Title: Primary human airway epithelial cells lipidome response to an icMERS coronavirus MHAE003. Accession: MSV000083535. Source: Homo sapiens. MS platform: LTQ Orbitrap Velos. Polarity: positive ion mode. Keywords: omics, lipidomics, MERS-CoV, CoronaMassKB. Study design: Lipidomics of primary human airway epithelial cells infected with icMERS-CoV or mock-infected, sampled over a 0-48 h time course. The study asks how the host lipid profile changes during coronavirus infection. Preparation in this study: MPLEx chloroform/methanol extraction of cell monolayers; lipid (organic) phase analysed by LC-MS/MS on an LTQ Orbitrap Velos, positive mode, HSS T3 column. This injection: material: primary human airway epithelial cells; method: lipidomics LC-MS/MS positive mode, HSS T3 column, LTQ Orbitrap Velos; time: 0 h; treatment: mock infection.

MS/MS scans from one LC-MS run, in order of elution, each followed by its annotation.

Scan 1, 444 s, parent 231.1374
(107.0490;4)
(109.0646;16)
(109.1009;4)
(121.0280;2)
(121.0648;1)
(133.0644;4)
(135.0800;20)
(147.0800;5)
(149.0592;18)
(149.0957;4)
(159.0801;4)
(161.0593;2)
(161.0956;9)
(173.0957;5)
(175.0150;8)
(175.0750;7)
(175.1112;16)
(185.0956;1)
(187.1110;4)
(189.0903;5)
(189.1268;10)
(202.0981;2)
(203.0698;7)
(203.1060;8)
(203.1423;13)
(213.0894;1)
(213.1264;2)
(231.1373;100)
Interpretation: Composition C15H19O2+; not identified further. (p = 0.99).
Peak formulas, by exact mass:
  231.1373: C15H19O2+ (precursor)
  213.1264: C15H17O+
  203.1423: C14H19O+
  203.1060: C13H15O2+
  202.0981: C13H14O2+•
  189.1268: C13H17O+
  189.0903: C12H13O2+
  187.1110: C13H15O+
  185.0956: C13H13O+
  175.1112: C12H15O+
  175.0750: C11H11O2+
  173.0957: C12H13O+
  161.0956: C11H13O+
  161.0593: C10H9O2+
  159.0801: C11H11O+
  149.0957: C10H13O+
  149.0592: C9H9O2+
  147.0800: C10H11O+
  135.0800: C9H11O+
  133.0644: C9H9O+
  121.0648: C8H9O+
  121.0280: C7H5O2+
  109.1009: C8H13+
  109.0646: C7H9O+
  107.0490: C7H7O+

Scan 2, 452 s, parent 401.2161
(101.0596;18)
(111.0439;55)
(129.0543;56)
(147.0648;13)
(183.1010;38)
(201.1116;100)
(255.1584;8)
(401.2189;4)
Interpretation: Composition C20H33O8+; not identified further. Likely class: Carboxylic acids and derivatives. (p = 1.00).
Peak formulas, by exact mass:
  401.2189: C20H33O8+ (precursor)
  255.1584: C14H23O4+
  201.1116: C10H17O4+
  183.1010: C10H15O3+
  147.0648: C6H11O4+
  129.0543: C6H9O3+
  111.0439: C6H7O2+
  101.0596: C5H9O2+

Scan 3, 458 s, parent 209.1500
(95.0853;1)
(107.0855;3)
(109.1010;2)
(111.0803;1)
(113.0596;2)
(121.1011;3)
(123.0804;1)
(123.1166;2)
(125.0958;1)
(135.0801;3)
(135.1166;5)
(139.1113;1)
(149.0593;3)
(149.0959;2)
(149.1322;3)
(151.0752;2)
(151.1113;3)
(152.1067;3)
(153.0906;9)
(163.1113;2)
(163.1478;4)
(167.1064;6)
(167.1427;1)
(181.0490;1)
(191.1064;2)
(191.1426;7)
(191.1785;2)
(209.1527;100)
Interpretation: Composition C13H21O2+; not identified further. (p = 0.92).
Peak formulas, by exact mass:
  209.1527: C13H21O2+ (precursor)
  191.1426: C13H19O+
  167.1427: C11H19O+
  167.1064: C10H15O2+
  163.1478: C12H19+
  163.1113: C11H15O+
  153.0906: C9H13O2+
  151.1113: C10H15O+
  151.0752: C9H11O2+
  149.1322: C11H17+
  149.0959: C10H13O+
  139.1113: C9H15O+
  135.1166: C10H15+
  135.0801: C9H11O+
  125.0958: C8H13O+
  123.1166: C9H15+
  123.0804: C8H11O+
  121.1011: C9H13+
  113.0596: C6H9O2+
  111.0803: C7H11O+
  109.1010: C8H13+
  107.0855: C8H11+
  95.0853: C7H11+

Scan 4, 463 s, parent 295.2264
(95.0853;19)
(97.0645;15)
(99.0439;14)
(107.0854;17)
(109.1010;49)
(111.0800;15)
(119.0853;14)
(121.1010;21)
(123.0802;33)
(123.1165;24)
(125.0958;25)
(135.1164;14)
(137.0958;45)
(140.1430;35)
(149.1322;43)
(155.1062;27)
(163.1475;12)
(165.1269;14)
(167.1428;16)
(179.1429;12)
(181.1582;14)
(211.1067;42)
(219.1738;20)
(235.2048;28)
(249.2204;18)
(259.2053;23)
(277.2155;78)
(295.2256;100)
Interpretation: Composition C18H31O3+; not identified further. (p = 0.99).
Peak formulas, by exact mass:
  295.2256: C18H31O3+ (precursor)
  277.2155: C18H29O2+
  259.2053: C18H27O+
  249.2204: C17H29O+
  235.2048: C16H27O+
  219.1738: C15H23O+
  181.1582: C12H21O+
  179.1429: C12H19O+
  167.1428: C11H19O+
  165.1269: C11H17O+
  163.1475: C12H19+
  155.1062: C9H15O2+
  149.1322: C11H17+
  137.0958: C9H13O+
  135.1164: C10H15+
  125.0958: C8H13O+
  123.1165: C9H15+
  123.0802: C8H11O+
  121.1010: C9H13+
  119.0853: C9H11+
  111.0800: C7H11O+
  109.1010: C8H13+
  107.0854: C8H11+
  99.0439: C5H7O2+
  97.0645: C6H9O+
  95.0853: C7H11+

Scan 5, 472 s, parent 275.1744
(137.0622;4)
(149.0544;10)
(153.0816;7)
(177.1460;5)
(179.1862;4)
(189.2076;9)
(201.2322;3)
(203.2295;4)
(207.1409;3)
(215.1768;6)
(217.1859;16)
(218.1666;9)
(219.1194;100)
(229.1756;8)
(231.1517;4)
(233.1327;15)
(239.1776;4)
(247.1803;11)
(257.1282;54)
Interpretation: Unassigned.

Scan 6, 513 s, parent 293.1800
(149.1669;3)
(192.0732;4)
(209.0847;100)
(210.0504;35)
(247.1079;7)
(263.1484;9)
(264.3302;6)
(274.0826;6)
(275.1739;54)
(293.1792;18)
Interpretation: No confident match or formula.

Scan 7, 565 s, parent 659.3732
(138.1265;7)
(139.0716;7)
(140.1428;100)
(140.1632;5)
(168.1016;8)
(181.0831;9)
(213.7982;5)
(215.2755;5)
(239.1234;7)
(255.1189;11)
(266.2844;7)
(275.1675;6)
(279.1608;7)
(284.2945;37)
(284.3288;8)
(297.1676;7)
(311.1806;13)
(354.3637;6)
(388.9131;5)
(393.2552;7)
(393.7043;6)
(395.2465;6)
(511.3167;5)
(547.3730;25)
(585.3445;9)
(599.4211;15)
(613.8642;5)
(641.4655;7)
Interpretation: Composition C32H55N2O12+; not identified further. This ion alone may not settle the call. (p = 0.93).
Peak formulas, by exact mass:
  547.3730: C31H51N2O6+
  511.3167: C30H43N2O5+
  297.1676: C16H25O5+
  284.3288: C19H42N+
  284.2945: C18H38NO+
  266.2844: C18H36N+
  255.1189: C8H19N2O7+
  239.1234: C8H19N2O6+
  168.1016: C9H14NO2+
  140.1428: C9H18N+
  139.0716: C3H11N2O4+
  138.1265: C9H16N+

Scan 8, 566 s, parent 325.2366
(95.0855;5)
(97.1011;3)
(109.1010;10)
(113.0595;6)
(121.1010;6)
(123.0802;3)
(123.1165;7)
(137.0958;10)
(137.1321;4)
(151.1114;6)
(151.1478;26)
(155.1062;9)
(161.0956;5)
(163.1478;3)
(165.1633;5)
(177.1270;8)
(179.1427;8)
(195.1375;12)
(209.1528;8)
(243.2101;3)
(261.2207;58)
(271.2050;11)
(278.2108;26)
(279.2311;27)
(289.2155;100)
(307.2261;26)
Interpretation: C19H33O4+; most likely C19H32O4 as [M+H]+. No structure assigned. (p = 0.92).
Peak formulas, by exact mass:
  307.2261: C19H31O3+
  289.2155: C19H29O2+
  279.2311: C18H31O2+
  271.2050: C19H27O+
  261.2207: C18H29O+
  209.1528: C13H21O2+
  195.1375: C12H19O2+
  179.1427: C12H19O+
  177.1270: C12H17O+
  165.1633: C12H21+
  161.0956: C11H13O+
  155.1062: C9H15O2+
  151.1478: C11H19+
  151.1114: C10H15O+
  137.0958: C9H13O+
  123.1165: C9H15+
  121.1010: C9H13+
  113.0595: C6H9O2+
  109.1010: C8H13+
  95.0855: C7H11+

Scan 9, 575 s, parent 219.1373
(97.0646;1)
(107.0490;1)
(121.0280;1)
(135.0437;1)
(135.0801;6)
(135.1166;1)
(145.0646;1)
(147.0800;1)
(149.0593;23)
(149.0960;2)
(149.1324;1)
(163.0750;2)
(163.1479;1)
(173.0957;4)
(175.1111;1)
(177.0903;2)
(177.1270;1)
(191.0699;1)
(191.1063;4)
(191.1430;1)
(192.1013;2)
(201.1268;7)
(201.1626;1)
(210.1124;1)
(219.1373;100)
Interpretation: Composition C14H19O2+; not identified further. (p = 1.00).
Peak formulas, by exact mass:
  219.1373: C14H19O2+ (precursor)
  201.1268: C14H17O+
  191.1063: C12H15O2+
  177.1270: C12H17O+
  177.0903: C11H13O2+
  175.1111: C12H15O+
  173.0957: C12H13O+
  163.0750: C10H11O2+
  149.0960: C10H13O+
  149.0593: C9H9O2+
  135.0801: C9H11O+
  135.0437: C8H7O2+
  121.0280: C7H5O2+
  97.0646: C6H9O+

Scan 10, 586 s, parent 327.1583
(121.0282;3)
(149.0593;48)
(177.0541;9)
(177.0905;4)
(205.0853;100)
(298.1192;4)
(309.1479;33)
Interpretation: Composition C20H23O4+; not identified further. Likely class: Organooxygen compounds. (p = 1.00).
Peak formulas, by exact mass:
  309.1479: C20H21O3+
  205.0853: C12H13O3+
  177.0541: C10H9O3+
  149.0593: C9H9O2+

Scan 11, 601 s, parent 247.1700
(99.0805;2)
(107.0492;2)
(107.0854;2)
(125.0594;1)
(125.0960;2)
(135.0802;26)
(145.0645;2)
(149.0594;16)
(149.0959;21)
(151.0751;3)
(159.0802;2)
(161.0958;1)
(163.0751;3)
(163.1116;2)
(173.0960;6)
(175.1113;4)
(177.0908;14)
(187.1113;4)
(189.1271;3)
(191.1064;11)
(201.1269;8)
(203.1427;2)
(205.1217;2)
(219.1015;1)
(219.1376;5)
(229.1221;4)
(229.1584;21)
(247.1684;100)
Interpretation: Composition C16H23O2+; not identified further. (p = 1.00).
Peak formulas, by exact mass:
  247.1684: C16H23O2+ (precursor)
  229.1584: C16H21O+
  219.1376: C14H19O2+
  205.1217: C13H17O2+
  203.1427: C14H19O+
  201.1269: C14H17O+
  191.1064: C12H15O2+
  189.1271: C13H17O+
  187.1113: C13H15O+
  177.0908: C11H13O2+
  175.1113: C12H15O+
  173.0960: C12H13O+
  163.1116: C11H15O+
  163.0751: C10H11O2+
  161.0958: C11H13O+
  159.0802: C11H11O+
  151.0751: C9H11O2+
  149.0959: C10H13O+
  149.0594: C9H9O2+
  145.0645: C10H9O+
  135.0802: C9H11O+
  125.0960: C8H13O+
  107.0854: C8H11+
  107.0492: C7H7O+
  99.0805: C6H11O+

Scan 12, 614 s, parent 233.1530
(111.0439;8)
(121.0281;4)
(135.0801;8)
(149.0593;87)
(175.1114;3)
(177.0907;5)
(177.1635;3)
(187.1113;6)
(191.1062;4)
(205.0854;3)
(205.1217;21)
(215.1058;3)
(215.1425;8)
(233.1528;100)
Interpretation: Composition C15H21O2+; not identified further. (p = 1.00).
Peak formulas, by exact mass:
  233.1528: C15H21O2+ (precursor)
  215.1425: C15H19O+
  205.1217: C13H17O2+
  191.1062: C12H15O2+
  187.1113: C13H15O+
  177.0907: C11H13O2+
  149.0593: C9H9O2+
  135.0801: C9H11O+
  121.0281: C7H5O2+
  111.0439: C6H7O2+

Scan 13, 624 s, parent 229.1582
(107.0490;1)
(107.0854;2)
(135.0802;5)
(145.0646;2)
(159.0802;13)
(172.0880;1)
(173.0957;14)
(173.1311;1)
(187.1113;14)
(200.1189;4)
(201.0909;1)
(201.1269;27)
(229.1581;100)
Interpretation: Composition C16H21O+; not identified further. (p = 0.99).
Peak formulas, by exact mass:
  229.1581: C16H21O+ (precursor)
  201.1269: C14H17O+
  200.1189: C14H16O+•
  187.1113: C13H15O+
  173.0957: C12H13O+
  159.0802: C11H11O+
  145.0646: C10H9O+
  135.0802: C9H11O+
  107.0854: C8H11+
  107.0490: C7H7O+

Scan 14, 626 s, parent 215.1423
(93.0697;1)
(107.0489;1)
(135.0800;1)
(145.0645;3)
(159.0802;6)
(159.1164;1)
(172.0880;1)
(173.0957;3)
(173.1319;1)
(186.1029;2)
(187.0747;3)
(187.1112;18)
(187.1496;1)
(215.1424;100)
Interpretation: Composition C15H19O+; not identified further. (p = 1.00).
Peak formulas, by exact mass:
  215.1424: C15H19O+ (precursor)
  187.1112: C13H15O+
  173.1319: C13H17+
  173.0957: C12H13O+
  159.1164: C12H15+
  159.0802: C11H11O+
  145.0645: C10H9O+
  135.0800: C9H11O+
  107.0489: C7H7O+
  93.0697: C7H9+

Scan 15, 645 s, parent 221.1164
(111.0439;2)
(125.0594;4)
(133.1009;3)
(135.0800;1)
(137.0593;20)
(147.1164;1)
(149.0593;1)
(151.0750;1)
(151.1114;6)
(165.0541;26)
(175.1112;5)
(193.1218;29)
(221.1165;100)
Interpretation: Composition C13H17O3+; not identified further. (p = 1.00).
Peak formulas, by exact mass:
  221.1165: C13H17O3+ (precursor)
  193.1218: C12H17O2+
  175.1112: C12H15O+
  165.0541: C9H9O3+
  151.1114: C10H15O+
  151.0750: C9H11O2+
  137.0593: C8H9O2+
  135.0800: C9H11O+
  133.1009: C10H13+
  125.0594: C7H9O2+
  111.0439: C6H7O2+

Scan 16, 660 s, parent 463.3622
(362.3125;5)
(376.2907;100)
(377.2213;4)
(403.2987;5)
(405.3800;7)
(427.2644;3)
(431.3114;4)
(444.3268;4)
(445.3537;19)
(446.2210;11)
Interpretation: Unassigned.

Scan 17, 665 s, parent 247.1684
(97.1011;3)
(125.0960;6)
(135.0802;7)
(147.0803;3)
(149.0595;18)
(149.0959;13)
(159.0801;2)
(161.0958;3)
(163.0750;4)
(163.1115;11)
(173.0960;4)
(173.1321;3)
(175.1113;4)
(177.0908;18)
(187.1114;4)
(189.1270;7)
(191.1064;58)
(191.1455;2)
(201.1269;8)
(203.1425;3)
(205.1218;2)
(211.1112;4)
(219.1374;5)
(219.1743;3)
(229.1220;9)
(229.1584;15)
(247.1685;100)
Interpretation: Composition C16H23O2+; not identified further. (p = 1.00).
Peak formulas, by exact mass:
  247.1685: C16H23O2+ (precursor)
  229.1584: C16H21O+
  219.1743: C15H23O+
  219.1374: C14H19O2+
  203.1425: C14H19O+
  201.1269: C14H17O+
  191.1064: C12H15O2+
  189.1270: C13H17O+
  187.1114: C13H15O+
  177.0908: C11H13O2+
  175.1113: C12H15O+
  173.1321: C13H17+
  173.0960: C12H13O+
  163.1115: C11H15O+
  163.0750: C10H11O2+
  161.0958: C11H13O+
  159.0801: C11H11O+
  149.0959: C10H13O+
  149.0595: C9H9O2+
  147.0803: C10H11O+
  135.0802: C9H11O+
  125.0960: C8H13O+
  97.1011: C7H13+

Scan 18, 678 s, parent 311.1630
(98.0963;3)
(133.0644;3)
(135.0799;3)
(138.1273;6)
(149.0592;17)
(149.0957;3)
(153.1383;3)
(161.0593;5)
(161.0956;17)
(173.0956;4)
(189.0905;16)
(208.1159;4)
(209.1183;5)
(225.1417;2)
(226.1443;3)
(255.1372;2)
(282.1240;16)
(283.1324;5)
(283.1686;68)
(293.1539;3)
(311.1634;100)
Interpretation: C20H23O3+; most likely C20H22O3 as [M+H]+. No structure assigned. (p = 0.98).
Peak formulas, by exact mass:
  311.1634: C20H23O3+ (precursor)
  293.1539: C20H21O2+
  283.1686: C19H23O2+
  283.1324: C18H19O3+
  282.1240: C18H18O3+•
  189.0905: C12H13O2+
  173.0956: C12H13O+
  161.0956: C11H13O+
  161.0593: C10H9O2+
  149.0957: C10H13O+
  149.0592: C9H9O2+
  135.0799: C9H11O+
  133.0644: C9H9O+

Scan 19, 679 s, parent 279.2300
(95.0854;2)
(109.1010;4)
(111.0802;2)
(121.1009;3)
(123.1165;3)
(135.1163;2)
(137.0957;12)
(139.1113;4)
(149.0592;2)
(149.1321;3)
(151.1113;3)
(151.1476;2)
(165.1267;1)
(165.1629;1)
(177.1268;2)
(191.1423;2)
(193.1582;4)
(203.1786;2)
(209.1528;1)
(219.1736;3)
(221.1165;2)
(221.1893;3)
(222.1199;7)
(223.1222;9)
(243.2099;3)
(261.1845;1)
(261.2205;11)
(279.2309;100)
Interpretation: Composition C18H31O2+; not identified further. (p = 1.00).
Peak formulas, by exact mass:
  279.2309: C18H31O2+ (precursor)
  261.2205: C18H29O+
  243.2099: C18H27+
  221.1893: C15H25O+
  219.1736: C15H23O+
  209.1528: C13H21O2+
  203.1786: C15H23+
  193.1582: C13H21O+
  191.1423: C13H19O+
  177.1268: C12H17O+
  165.1629: C12H21+
  165.1267: C11H17O+
  151.1476: C11H19+
  151.1113: C10H15O+
  149.1321: C11H17+
  139.1113: C9H15O+
  137.0957: C9H13O+
  135.1163: C10H15+
  123.1165: C9H15+
  121.1009: C9H13+
  111.0802: C7H11O+
  109.1010: C8H13+
  95.0854: C7H11+

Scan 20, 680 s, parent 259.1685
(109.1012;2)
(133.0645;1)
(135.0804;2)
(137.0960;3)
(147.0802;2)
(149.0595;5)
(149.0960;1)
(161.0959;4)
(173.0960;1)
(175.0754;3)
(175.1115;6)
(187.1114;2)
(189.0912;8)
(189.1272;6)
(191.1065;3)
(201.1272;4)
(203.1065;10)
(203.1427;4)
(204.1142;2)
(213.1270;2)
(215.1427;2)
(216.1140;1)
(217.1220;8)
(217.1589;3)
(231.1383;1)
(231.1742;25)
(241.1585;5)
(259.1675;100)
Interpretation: Composition C17H23O2+; not identified further. (p = 0.97).
Peak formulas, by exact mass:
  259.1675: C17H23O2+ (precursor)
  241.1585: C17H21O+
  231.1742: C16H23O+
  231.1383: C15H19O2+
  217.1589: C15H21O+
  217.1220: C14H17O2+
  215.1427: C15H19O+
  213.1270: C15H17O+
  203.1427: C14H19O+
  203.1065: C13H15O2+
  201.1272: C14H17O+
  191.1065: C12H15O2+
  189.1272: C13H17O+
  189.0912: C12H13O2+
  187.1114: C13H15O+
  175.1115: C12H15O+
  175.0754: C11H11O2+
  173.0960: C12H13O+
  161.0959: C11H13O+
  149.0960: C10H13O+
  149.0595: C9H9O2+
  147.0802: C10H11O+
  137.0960: C9H13O+
  135.0804: C9H11O+
  109.1012: C8H13+

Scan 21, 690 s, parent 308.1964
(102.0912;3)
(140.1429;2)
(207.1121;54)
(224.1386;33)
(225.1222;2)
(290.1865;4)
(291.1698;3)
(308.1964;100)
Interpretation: Composition C16H26N3O3+; not identified further. (p = 1.00).
Peak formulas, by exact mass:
  308.1964: C16H26N3O3+ (precursor)
  291.1698: C16H23N2O3+
  290.1865: C16H24N3O2+
  224.1386: C11H18N3O2+
  207.1121: C11H15N2O2+
  102.0912: C5H12NO+

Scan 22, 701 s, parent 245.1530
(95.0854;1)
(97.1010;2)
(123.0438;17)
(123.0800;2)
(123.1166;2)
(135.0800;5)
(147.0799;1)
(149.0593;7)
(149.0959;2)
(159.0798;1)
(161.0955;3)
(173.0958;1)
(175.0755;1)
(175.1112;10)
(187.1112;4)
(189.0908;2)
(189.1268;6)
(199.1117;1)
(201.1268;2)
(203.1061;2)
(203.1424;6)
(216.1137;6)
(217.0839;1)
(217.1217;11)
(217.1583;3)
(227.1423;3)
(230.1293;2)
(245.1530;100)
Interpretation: Composition C16H21O2+; not identified further. (p = 0.93).
Peak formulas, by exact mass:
  245.1530: C16H21O2+ (precursor)
  227.1423: C16H19O+
  217.1583: C15H21O+
  217.1217: C14H17O2+
  216.1137: C14H16O2+•
  203.1424: C14H19O+
  203.1061: C13H15O2+
  201.1268: C14H17O+
  199.1117: C14H15O+
  189.1268: C13H17O+
  189.0908: C12H13O2+
  187.1112: C13H15O+
  175.1112: C12H15O+
  175.0755: C11H11O2+
  173.0958: C12H13O+
  161.0955: C11H13O+
  159.0798: C11H11O+
  149.0959: C10H13O+
  149.0593: C9H9O2+
  147.0799: C10H11O+
  135.0800: C9H11O+
  123.1166: C9H15+
  123.0800: C8H11O+
  123.0438: C7H7O2+
  97.1010: C7H13+
  95.0854: C7H11+
